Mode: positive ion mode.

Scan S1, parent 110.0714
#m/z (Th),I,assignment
94.0323,41.8,
93.0443,61.2,C5H5N2+ (loss of NH3)
92.0488,56.7,
87.9971,76.1,
83.0599,100.0,C4H7N2+ (loss of HCN)
82.0639,50.8,
72.9371,38.8,
69.0332,56.7,
67.0413,53.7,
56.0491,76.1,C3H6N+ (loss of C2H2N2)
Ion C5H8N3+, likely [M+H]+ of C5H7N3; structure open. Eluted at 104 s.
Candidates for C5H7N3 [M+H]+, with the chance of each: 2,3-Diaminopyridine, Nc1cccnc1N, p=0.12; 3,4-diaminopyridine, N=c1cc[nH]cc1N, p=0.03; other, p=0.85

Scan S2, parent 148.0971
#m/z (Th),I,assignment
148.0964,4.6,C6H14NO3+ precursor
102.0915,45.7,C5H12NO+ (loss of CH2O2)
102.0552,75.0,C4H8NO2+ (loss of C2H6O)
85.0843,4.7,
84.0799,14.4,C5H10N+ (loss of CH2O2 + H2O)
84.0433,50.9,
74.0594,43.0,C3H8NO+ (loss of C3H6O2)
74.0230,55.6,C2H4NO2+ (loss of C4H10O)
59.0486,40.0,C3H7O+ (loss of C3H7NO2)
58.0643,58.1,C3H8N+ (loss of C3H6O3)
57.0521,5.5,
56.0486,100.0,C3H6N+ (loss of C3H8O3)
Ion formula C6H14NO3+; adduct and structure open. Likely class: Carboxylic acids and derivatives. Eluted at 104 s.

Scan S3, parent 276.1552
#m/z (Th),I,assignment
175.1180,20.4,
148.0956,38.4,
147.1132,21.8,C6H15N2O2+
130.0871,24.4,C6H12NO2+
130.0508,14.8,C5H8NO3+
129.1026,30.1,C6H13N2O+
120.0807,15.8,C8H10N+
110.0709,13.8,C5H8N3+
100.0394,11.2,C4H6NO2+
84.0803,100.0,C5H10N+
84.0438,57.9,C4H6NO+
72.0800,14.9,C4H10N+
70.0647,52.7,C4H8N+
56.0490,15.4,C3H6N+
Ion C11H22N3O5+, likely [M+H]+ of C11H21N3O5; structure open. Likely class: Carboxylic acids and derivatives. Eluted at 104 s.
Candidates for C11H21N3O5 [M+H]+, with the chance of each: H-Glu-Lys-OH, NCCCCC(NC(=O)C(N)CCC(=O)O)C(=O)O, p=0.44; gamma-Glutamyllysine, NCCCCC(NC(=O)CCC(N)C(=O)O)C(=O)O, p=0.20; lysylglutamic acid, NCCCCC(N)C(=O)NC(CCC(=O)O)C(=O)O, p=0.11; other, p=0.25

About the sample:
Species: Pseudomonas aeruginosa
MS platform: timsTOF Pro
Run details: strain: isolate MHH17767; medium: LB medium; method: reversed-phase C18 LC-MS, ESI positive, timsTOF Pro; extract: methanol; time: grown to OD600 about 2; material: bacterial cell pellet
Study: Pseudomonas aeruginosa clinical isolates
Keywords: Pseudomonas aeruginosa
